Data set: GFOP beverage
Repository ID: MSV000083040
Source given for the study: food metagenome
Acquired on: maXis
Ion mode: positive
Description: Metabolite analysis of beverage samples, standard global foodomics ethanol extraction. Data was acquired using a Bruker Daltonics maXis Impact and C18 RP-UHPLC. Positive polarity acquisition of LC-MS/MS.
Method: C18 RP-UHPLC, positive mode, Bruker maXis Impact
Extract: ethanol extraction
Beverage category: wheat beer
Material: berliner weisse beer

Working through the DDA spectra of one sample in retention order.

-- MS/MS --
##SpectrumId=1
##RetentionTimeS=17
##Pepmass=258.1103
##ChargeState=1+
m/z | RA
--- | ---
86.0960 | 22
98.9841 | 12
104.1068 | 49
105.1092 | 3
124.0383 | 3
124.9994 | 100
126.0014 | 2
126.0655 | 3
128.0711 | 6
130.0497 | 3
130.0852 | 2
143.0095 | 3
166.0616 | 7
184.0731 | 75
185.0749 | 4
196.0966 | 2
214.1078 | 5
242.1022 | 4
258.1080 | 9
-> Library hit: Glycero-3-phosphocholine; C8H20NO6P; [M+H]+; C[N+](C)(C)CCOP(=O)([O-])OCC(O)CO.
Assigned peaks: 86.0960 C5H12N+; 98.9841 H4O4P+; 104.1068 C5H14NO+ choline; 124.9994 C2H6O4P+; 166.0616 C5H13NO3P+; 184.0731 C5H15NO4P+ phosphocholine head group; 258.1080 C8H21NO6P+ precursor

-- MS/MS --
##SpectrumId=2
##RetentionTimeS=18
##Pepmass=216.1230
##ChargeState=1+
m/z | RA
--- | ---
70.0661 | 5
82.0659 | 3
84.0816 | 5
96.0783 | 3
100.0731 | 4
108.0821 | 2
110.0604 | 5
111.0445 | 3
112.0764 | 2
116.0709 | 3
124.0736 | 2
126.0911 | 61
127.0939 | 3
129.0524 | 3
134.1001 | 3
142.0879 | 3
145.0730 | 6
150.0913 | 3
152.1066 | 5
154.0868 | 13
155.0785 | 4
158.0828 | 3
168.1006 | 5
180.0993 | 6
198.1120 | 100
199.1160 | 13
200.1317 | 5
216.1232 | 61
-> Composition C10H18NO4+; not identified further.
Assigned peaks: 70.0661 C4H8N+; 84.0816 C5H10N+; 110.0604 C6H8NO+; 126.0911 C7H12NO+; 152.1066 C9H14NO+; 154.0868 C8H12NO2+; 168.1006 C9H14NO2+; 198.1120 C10H16NO3+; 216.1232 C10H18NO4+ precursor

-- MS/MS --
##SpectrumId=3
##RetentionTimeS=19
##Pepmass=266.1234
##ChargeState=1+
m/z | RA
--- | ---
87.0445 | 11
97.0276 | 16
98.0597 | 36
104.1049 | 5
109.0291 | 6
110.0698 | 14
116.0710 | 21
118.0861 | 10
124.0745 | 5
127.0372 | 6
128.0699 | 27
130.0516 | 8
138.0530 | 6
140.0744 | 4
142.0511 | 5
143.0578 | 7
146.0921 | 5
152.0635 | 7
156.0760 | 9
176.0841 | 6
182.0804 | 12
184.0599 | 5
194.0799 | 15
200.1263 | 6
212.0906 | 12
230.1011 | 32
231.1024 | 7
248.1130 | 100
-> C10H20NO7+; most likely C10H19NO7 as [M+H]+. No structure assigned.
Ranked candidates for C10H19NO7 [M+H]+: 1-[(3-carboxypropyl)amino]-1-deoxy-fructofuranose, O=C(O)CCCNCC1(O)OC(CO)C(O)C1O, p=30%; O=C(O)CCCNCC1(O)OCC(O)C(O)C1O, p=9%; O=C(O)CCCNC1C(O)OC(CO)C(O)C1O, p=6%; O=C(O)CCCNCC(=O)C(O)C(O)C(O)CO, p=4%; O=C(O)CCCNCC1OC(O)(CO)C(O)C1O, p=3%; other, p=48%
Assigned peaks: 87.0445 C4H7O2+; 97.0276 C5H5O2+; 98.0597 C5H8NO+; 109.0291 C6H5O2+; 116.0710 C5H10NO2+; 118.0861 C5H12NO2+; 124.0745 C7H10NO+; 128.0699 C6H10NO2+; 142.0511 C6H8NO3+; 182.0804 C9H12NO3+; 184.0599 C8H10NO4+; 194.0799 C10H12NO3+; 212.0906 C10H14NO4+; 230.1011 C10H16NO5+; 248.1130 C10H18NO6+

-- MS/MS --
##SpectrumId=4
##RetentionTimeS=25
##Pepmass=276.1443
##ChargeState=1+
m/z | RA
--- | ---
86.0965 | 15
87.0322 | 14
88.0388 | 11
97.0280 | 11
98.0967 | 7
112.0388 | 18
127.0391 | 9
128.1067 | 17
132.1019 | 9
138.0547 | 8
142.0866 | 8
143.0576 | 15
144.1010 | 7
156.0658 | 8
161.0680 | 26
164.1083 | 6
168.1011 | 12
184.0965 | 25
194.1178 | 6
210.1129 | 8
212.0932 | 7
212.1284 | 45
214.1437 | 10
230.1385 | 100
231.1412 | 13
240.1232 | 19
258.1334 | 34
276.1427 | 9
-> Composition C12H22NO6+; not identified further.
Assigned peaks: 86.0965 C5H12N+; 88.0388 C3H6NO2+; 97.0280 C5H5O2+; 98.0967 C6H12N+; 112.0388 C5H6NO2+; 127.0391 C6H7O3+; 128.1067 C7H14NO+; 132.1019 C6H14NO2+; 138.0547 C7H8NO2+; 142.0866 C7H12NO2+; 144.1010 C7H14NO2+; 156.0658 C7H10NO3+; 164.1083 C10H14NO+; 168.1011 C9H14NO2+; 184.0965 C9H14NO3+; 194.1178 C11H16NO2+; 210.1129 C11H16NO3+; 212.0932 C10H14NO4+; 212.1284 C11H18NO3+; 214.1437 C11H20NO3+; 230.1385 C11H20NO4+; 240.1232 C12H18NO4+; 258.1334 C12H20NO5+; 276.1427 C12H22NO6+ precursor

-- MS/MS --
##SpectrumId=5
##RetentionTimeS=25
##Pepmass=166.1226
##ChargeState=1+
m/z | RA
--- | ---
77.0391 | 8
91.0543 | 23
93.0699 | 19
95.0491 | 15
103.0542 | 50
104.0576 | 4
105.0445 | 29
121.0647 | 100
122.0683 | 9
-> Composition C10H16NO+; not identified further.
Assigned peaks: 77.0391 C6H5+; 91.0543 C7H7+; 93.0699 C7H9+; 95.0491 C6H7O+; 103.0542 C8H7+; 121.0647 C8H9O+

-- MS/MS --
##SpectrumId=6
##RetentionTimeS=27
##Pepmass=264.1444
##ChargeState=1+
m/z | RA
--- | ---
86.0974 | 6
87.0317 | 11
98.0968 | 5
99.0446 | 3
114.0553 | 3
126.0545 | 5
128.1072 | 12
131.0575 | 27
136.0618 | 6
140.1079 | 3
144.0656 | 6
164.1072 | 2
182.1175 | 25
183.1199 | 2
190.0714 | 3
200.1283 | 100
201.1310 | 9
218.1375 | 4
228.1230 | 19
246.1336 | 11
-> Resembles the [M+H]+ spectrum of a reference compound (CC(C)(C)C(N)C(=O)OCC(=O)C(O)C(O)C(O)CO, m/z 294.1547); the precursor differs by -CH2O. That gives C11H21NO6 ([M+H]+). Treat the relationship as a lead only.
Assigned peaks: 86.0974 C5H12N+; 98.0968 C6H12N+; 126.0545 C6H8NO2+; 128.1072 C7H14NO+; 140.1079 C8H14NO+; 164.1072 C10H14NO+; 182.1175 C10H16NO2+; 200.1283 C10H18NO3+; 218.1375 C10H20NO4+; 228.1230 C11H18NO4+; 246.1336 C11H20NO5+

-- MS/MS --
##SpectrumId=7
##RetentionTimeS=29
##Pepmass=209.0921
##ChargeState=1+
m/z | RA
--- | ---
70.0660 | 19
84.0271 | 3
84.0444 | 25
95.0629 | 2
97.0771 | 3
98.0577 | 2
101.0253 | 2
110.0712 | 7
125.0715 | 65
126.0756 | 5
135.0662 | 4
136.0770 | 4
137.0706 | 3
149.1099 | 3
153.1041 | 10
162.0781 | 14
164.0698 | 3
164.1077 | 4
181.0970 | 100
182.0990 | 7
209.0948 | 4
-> Composition C10H13N2O3+; not identified further.
Assigned peaks: 70.0660 C4H8N+; 84.0444 C4H6NO+; 125.0715 C6H9N2O+; 181.0970 C9H13N2O2+

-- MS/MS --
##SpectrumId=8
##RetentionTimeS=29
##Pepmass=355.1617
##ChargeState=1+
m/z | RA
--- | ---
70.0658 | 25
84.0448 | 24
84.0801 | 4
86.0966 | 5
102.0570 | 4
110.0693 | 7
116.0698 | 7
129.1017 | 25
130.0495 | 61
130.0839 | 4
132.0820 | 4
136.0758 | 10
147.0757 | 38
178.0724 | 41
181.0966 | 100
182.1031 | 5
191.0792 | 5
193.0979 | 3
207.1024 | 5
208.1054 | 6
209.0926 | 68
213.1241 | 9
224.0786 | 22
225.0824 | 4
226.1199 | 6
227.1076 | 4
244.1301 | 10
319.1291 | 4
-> C15H23N4O6+; most likely C15H22N4O6 as [M+H]+. No structure assigned.
Ranked candidates: NC(=O)CCC(NC(=O)C1CCCN1C(=O)C1CCC(=O)N1)C(=O)O as [M+H]+ (in silico), p=19%; Glu-Pro-Gln, NC(=O)CCC(NC(=O)C1CCCN1C(=O)C(N)CCC(=O)O)C(=O)O as [M+H-H2O]+, p=9%; other, p=72%
Assigned peaks: 70.0658 C4H8N+; 84.0448 C4H6NO+; 86.0966 C5H12N+; 116.0698 C5H10NO2+; 129.1017 C6H13N2O+; 130.0495 C5H8NO3+; 136.0758 C8H10NO+; 147.0757 C5H11N2O3+; 178.0724 C6H12NO5+; 181.0966 C9H13N2O2+; 182.1031 C6H16NO5+; 207.1024 C12H15O3+; 209.0926 C10H13N2O3+; 213.1241 C10H17N2O3+; 244.1301 C10H18N3O4+

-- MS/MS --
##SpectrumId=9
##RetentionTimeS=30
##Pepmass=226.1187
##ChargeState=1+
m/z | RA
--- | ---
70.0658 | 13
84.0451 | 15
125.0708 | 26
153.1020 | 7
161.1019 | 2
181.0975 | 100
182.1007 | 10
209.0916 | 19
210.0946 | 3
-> C10H16N3O3+; most likely C10H15N3O3 as [M+H]+. No structure assigned.
Ranked candidates: NC(=O)CCC1NC(=O)C2CCCN2C1=O as [M+H]+ (in silico), p=17%; NC(=O)C1CCC(=O)N2CCCC2C(=O)N1 as [M+H]+, p=6%; 1,7-diazatricyclo[7.3.0.03,7]dodecane-2,6,8-trione, O=C1C2CCC(=O)N2C(=O)C2CCCN12 as [M+NH4]+, p=3%; other, p=74%
Assigned peaks: 70.0658 C4H8N+; 84.0451 C4H6NO+; 125.0708 C6H9N2O+; 153.1020 C8H13N2O+; 181.0975 C9H13N2O2+; 209.0916 C10H13N2O3+

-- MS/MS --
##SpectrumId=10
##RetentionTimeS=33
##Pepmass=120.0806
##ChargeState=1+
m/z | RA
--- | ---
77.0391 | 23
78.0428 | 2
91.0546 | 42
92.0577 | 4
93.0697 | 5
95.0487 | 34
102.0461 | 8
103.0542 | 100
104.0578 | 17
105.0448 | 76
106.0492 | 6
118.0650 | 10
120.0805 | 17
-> Composition C8H10N+; not identified further. May be an in-source fragment.
Assigned peaks: 77.0391 C6H5+; 91.0546 C7H7+; 93.0697 C7H9+; 103.0542 C8H7+; 120.0805 C8H10N+ precursor

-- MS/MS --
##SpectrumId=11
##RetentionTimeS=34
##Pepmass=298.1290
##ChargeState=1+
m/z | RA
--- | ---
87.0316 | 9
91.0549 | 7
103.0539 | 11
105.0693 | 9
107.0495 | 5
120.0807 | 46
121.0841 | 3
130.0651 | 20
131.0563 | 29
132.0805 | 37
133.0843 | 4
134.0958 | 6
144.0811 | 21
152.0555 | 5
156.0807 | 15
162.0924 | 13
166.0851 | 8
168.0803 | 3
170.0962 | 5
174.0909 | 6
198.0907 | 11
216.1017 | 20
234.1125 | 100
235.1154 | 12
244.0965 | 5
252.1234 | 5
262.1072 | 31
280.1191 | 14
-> Composition C14H20NO6+; not identified further.
Assigned peaks: 91.0549 C7H7+; 103.0539 C8H7+; 105.0693 C8H9+; 107.0495 C7H7O+; 120.0807 C8H10N+; 130.0651 C9H8N+; 132.0805 C9H10N+; 134.0958 C9H12N+; 144.0811 C10H10N+; 152.0555 C4H10NO5+; 156.0807 C11H10N+; 162.0924 C10H12NO+; 166.0851 C9H12NO2+; 170.0962 C12H12N+; 174.0909 C11H12NO+; 198.0907 C13H12NO+; 216.1017 C13H14NO2+; 234.1125 C13H16NO3+; 244.0965 C14H14NO3+; 252.1234 C13H18NO4+; 262.1072 C14H16NO4+; 280.1191 C14H18NO5+

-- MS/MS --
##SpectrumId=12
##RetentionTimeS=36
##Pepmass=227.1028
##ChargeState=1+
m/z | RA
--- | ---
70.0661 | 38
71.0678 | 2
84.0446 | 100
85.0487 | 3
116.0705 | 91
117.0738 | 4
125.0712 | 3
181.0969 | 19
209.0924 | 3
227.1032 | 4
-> Putatively PyroGlu-Pro (C10H14N2O4, [M+H]+): O=C1CCC(C(=O)N2CCCC2C(=O)O)N1.
Assigned peaks: 70.0661 C4H8N+ pyrrolinium (proline/pyrrolidine immonium); 84.0446 C4H6NO+; 116.0705 C5H10NO2+; 125.0712 C6H9N2O+; 181.0969 C9H13N2O2+; 209.0924 C10H13N2O3+; 227.1032 C10H15N2O4+ precursor
